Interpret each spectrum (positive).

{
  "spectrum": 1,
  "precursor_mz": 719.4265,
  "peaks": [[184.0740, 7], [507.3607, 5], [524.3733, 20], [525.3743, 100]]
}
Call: Unknown. tR 2.4 min.

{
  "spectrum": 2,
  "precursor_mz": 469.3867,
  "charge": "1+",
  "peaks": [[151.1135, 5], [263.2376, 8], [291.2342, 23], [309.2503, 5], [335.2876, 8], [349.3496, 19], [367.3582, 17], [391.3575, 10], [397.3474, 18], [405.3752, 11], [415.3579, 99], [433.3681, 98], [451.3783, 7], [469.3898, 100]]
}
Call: Fragment formulas: 433.3681 C28H49O3+, 415.3579 C28H47O2+, 397.3474 C28H45O+. Likely formula C28H52O5 ([M+H]+, ion C28H53O5+). tR 1.6 min.

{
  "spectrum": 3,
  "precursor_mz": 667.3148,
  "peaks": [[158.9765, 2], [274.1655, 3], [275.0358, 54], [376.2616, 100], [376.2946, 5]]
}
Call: Unknown. tR 0.8 min.

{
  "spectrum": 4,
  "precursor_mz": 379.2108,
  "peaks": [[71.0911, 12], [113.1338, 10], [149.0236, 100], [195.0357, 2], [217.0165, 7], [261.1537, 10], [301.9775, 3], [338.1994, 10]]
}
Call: Unassigned. tR 3.2 min.

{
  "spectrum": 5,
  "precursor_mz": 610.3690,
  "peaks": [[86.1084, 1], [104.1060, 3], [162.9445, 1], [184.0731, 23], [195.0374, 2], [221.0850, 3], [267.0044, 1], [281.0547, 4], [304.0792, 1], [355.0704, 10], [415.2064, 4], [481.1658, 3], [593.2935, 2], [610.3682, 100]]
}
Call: No confident match or formula. tR 1.2 min.

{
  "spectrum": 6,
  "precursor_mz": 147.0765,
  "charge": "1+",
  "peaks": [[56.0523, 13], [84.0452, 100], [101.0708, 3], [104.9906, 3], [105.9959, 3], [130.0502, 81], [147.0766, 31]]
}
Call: [M+H]+ of C5H10N2O3: Glutamine, NC(=O)CCC(N)C(=O)O. Class: Carboxylic acids and derivatives. tR 0.4 min.
Chance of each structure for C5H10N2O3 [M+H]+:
Glutamine, NC(=O)CCC(N)C(=O)O: 90%
not listed: 10%

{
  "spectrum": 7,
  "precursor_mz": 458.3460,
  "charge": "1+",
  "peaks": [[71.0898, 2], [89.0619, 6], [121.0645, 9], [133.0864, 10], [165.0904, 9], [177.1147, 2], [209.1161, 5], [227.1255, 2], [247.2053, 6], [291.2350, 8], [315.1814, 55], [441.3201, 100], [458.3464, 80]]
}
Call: Peaks explained: 441.3201 C25H45O6+, 315.1814 C16H27O6+, 247.2053 C17H27O+, 209.1161 C12H17O3+, 165.0904 C10H13O2+, 121.0645 C8H9O+. Likely formula C25H44O6 ([M+NH4]+, ion C25H48NO6+). Class: Benzene and substituted derivatives. tR 1.5 min.
Chance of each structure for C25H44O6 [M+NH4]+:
CCCCCCC(C)(C)c1ccc(OCCOCCOCCOCCOCCO)cc1: 50%
CCCCCCCCCc1ccc(OCCOCCOCCOCCOCCO)cc1: 6%
CCC(C)CCC(CC)c1ccc(OCCOCCOCCOCCOCCO)cc1: 4%
CCCCCC(C)(CC)c1ccc(OCCOCCOCCOCCOCCO)cc1: 4%
not listed: 36%

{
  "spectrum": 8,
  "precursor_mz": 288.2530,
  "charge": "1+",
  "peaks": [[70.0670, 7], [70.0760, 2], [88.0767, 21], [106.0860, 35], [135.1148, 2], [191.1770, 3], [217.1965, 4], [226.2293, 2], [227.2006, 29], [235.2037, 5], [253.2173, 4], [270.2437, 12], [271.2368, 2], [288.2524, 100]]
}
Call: Fragment formulas: 270.2437 C16H32NO2+, 253.2173 C16H29O2+, 227.2006 C14H27O2+, 217.1965 C16H25+, 106.0860 C4H12NO2+, 88.0767 C4H10NO+. The ion is C16H34NO3+. Class: Fatty Acyls. tR 1.0 min.

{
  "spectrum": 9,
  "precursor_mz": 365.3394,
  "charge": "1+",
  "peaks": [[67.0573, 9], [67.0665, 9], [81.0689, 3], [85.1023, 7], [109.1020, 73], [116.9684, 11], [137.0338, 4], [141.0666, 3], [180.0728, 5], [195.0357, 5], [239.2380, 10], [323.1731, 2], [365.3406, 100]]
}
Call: The ion is C24H45O2+. Another ion of the same compound would help confirm this. tR 3.6 min.

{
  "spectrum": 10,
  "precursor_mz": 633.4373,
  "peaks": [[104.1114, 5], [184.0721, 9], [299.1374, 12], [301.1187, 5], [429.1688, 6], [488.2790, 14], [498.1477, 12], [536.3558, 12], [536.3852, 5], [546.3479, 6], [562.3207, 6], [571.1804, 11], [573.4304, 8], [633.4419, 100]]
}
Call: Not annotated. tR 2.4 min.

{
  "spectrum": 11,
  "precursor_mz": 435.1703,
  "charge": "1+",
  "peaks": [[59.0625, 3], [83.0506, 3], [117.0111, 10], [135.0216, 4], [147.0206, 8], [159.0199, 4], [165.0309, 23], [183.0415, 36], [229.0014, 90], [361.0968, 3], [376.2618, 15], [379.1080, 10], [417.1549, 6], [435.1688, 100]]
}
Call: Peaks explained: 229.0014 C5H11O6P2+, 165.0309 C5H10O4P+. Likely formula C19H32O7P2 ([M+H]+, ion C19H33O7P2+). tR 0.6 min.
Chance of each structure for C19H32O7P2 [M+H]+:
CC(C)(C)c1ccc(OP2OCC(CO)(COP(O)O)CO2)c(C(C)(C)C)c1 (in silico): 20%
not listed: 80%

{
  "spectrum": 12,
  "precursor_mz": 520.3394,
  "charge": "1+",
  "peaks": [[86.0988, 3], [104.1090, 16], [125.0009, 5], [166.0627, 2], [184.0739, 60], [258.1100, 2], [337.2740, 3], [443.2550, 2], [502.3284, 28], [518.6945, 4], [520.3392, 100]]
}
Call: Main product ions: 502.3284 C26H49NO6P+, 337.2740 C21H37O3+, 258.1100 C8H21NO6P+, 184.0739 C5H15NO4P+, 125.0009 C2H6O4P+. The ion is C26H51NO7P+. Class: Glycerophospholipids. tR 1.3 min.

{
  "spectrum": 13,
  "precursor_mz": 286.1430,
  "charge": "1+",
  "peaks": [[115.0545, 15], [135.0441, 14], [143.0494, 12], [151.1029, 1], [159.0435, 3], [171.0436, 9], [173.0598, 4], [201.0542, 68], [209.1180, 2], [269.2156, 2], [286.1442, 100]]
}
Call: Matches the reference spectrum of Piperine. Formula C17H19NO3, ion [M+H]+, structure O=C(C=CC=Cc1ccc2c(c1)OCO2)N1CCCCC1. Compound class: Alkaloids and derivatives. tR 0.7 min.

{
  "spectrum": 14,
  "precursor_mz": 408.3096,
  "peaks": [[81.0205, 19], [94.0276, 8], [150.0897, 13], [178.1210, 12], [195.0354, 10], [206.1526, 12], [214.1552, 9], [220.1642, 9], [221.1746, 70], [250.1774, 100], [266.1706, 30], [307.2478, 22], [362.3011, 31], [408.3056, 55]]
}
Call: Unknown. tR 3.3 min.

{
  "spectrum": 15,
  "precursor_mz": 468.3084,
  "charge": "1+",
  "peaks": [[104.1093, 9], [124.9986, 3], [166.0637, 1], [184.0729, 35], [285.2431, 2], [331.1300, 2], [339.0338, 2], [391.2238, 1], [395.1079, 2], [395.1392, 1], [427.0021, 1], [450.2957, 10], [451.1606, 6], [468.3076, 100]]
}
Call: Peaks explained: 450.2957 C22H45NO6P+, 285.2431 C17H33O3+, 184.0729 C5H15NO4P+. C22H46NO7P, seen as [M+H]+: LPC 14:0. The spectrum gives chain length, not branching or attachment site. Belongs to lysophosphatidylcholine. tR 1.1 min.

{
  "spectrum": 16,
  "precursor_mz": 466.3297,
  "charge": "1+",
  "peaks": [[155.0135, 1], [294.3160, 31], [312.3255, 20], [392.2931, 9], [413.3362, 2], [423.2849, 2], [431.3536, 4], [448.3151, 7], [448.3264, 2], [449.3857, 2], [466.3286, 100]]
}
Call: Likely formula C23H48NO6P ([M+H]+, ion C23H49NO6P+). tR 2.9 min.

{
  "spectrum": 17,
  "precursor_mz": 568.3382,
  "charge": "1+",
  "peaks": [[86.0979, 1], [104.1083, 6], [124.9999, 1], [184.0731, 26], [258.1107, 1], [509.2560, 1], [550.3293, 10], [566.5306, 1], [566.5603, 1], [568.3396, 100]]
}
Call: Main product ions: 550.3293 C30H49NO6P+, 184.0731 C5H15NO4P+. Lipid: LPC 22:6 (C30H50NO7P, [M+H]+). tR 1.3 min.

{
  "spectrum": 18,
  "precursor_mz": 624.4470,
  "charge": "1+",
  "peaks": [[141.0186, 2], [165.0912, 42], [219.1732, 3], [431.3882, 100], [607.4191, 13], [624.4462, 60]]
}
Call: Peaks explained: 607.4191 C35H59O8+, 431.3882 C29H51O2+, 165.0912 C10H13O2+. Likely formula C35H58O8 ([M+NH4]+, ion C35H62NO8+). Class: Prenol lipids. tR 3.2 min.
Chance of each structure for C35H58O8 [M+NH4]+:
Cc1c(C)c2c(c(C)c1OC1OC(C(=O)O)C(O)C(O)C1O)CCC(C)(CCCC(C)CCCC(C)CCCC(C)C)O2 (in silico): 23%
not listed: 77%

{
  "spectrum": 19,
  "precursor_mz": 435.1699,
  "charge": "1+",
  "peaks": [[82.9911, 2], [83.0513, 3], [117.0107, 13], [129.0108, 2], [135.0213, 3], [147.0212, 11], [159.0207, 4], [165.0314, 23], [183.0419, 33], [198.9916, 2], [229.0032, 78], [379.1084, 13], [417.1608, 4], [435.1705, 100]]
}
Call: Fragment formulas: 229.0032 C5H11O6P2+, 165.0314 C5H10O4P+. Likely formula C19H32O7P2 ([M+H]+, ion C19H33O7P2+). Class: Benzene and substituted derivatives. tR 2.0 min.
Chance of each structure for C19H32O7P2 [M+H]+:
CC(C)(C)c1ccc(OP2OCC(CO)(COP(O)O)CO2)c(C(C)(C)C)c1 (in silico): 20%
not listed: 80%

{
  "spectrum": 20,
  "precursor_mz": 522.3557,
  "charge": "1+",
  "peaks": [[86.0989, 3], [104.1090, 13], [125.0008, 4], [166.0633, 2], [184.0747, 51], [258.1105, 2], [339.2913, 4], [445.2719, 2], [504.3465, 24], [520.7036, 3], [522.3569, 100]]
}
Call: The ion is C26H53NO7P+. Class: Glycerophospholipids. tR 1.8 min.

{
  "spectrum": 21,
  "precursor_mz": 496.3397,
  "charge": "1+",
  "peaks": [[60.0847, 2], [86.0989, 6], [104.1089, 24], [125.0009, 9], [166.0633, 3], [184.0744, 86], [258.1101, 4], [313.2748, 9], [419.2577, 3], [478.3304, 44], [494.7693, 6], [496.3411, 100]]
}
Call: Losses: H2O (water) to 478.3304, C5H14NO4P (phosphocholine) to 313.2748. Diagnostic: 184.0744 phosphocholine head group. Lipid LPC 16:0 (C24H50NO7P, [M+H]+), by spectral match. (lysophosphatidylcholine). tR 1.6 min.

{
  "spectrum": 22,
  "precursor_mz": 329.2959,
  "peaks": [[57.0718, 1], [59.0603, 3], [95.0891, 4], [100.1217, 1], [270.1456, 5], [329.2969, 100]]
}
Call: No confident match or formula. tR 3.2 min.

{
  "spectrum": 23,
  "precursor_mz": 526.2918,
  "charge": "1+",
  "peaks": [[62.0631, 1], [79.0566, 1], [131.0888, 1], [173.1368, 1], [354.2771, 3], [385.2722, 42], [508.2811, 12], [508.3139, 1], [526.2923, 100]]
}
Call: Lipid: LPE 22:6 (C27H44NO7P, [M+H]+). tR 1.3 min.

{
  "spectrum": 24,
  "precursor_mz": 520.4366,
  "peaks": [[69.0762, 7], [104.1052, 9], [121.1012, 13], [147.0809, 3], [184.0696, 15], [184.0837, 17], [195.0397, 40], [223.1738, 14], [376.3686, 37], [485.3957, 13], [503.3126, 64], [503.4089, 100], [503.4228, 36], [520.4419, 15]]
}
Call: No confident match or formula. tR 3.0 min.

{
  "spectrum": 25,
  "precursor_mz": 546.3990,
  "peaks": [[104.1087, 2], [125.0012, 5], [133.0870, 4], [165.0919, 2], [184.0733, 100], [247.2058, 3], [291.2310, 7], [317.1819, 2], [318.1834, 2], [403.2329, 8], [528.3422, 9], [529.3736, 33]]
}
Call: Not annotated. tR 1.5 min.

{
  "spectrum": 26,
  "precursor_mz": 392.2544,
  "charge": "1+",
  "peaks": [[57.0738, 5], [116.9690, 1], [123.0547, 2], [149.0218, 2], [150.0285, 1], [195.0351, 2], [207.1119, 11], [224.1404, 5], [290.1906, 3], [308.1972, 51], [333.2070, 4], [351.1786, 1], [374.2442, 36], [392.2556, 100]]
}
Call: Likely formula C21H33N3O4 ([M+H]+, ion C21H34N3O4+). tR 0.8 min.
Chance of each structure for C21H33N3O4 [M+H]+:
CC(C)(C)C(=O)Nc1cc(NC(=O)C(C)(C)C)c(O)c(NC(=O)C(C)(C)C)c1 (in silico): 4%
CC(C)CC(=O)Nc1cc(NC(=O)CC(C)C)c(O)c(NC(=O)CC(C)C)c1 (in silico): 4%
CCCCC(=O)Nc1cc(NC(=O)CCCC)c(O)c(NC(=O)CCCC)c1 (in silico): 3%
not listed: 89%

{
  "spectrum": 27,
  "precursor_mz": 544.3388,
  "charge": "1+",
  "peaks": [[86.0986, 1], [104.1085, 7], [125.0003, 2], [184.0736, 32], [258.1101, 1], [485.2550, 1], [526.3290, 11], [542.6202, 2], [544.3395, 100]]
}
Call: Fragment formulas: 526.3290 C28H49NO6P+, 184.0736 C5H15NO4P+, 125.0003 C2H6O4P+. [M+H]+ of LPC 20:4, C28H50NO7P (rule-based lipid annotation). tR 1.4 min.

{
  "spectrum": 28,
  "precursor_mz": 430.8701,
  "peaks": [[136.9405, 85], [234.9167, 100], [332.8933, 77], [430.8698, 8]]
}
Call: Unknown. tR 0.5 min.

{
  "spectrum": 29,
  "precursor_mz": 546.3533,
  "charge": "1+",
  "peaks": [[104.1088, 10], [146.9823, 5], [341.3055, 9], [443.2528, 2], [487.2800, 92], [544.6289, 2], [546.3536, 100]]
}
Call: Fragment formulas: 487.2800 C23H45NaO7P+, 443.2528 C21H41NaO6P+, 341.3055 C21H41O3+, 146.9823 C2H5NaO4P+. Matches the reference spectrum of LPC 18:0: C26H54NO7P, ion [M+Na]+. tR 2.5 min.

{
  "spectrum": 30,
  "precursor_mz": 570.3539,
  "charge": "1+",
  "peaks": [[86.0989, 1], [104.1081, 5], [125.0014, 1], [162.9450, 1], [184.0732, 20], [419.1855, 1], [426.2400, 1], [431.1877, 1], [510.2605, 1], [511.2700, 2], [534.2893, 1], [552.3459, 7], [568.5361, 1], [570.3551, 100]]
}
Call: Peaks explained: 552.3459 C30H51NO6P+, 184.0732 C5H15NO4P+, 104.1081 C5H14NO+. LPC 22:5, C30H52NO7P, [M+H]+; lysophosphatidylcholine by its class-specific fragments. tR 1.5 min.

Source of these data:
Sample origin: Homo sapiens
Run details: method: QTOF positive mode; material: plasma
Data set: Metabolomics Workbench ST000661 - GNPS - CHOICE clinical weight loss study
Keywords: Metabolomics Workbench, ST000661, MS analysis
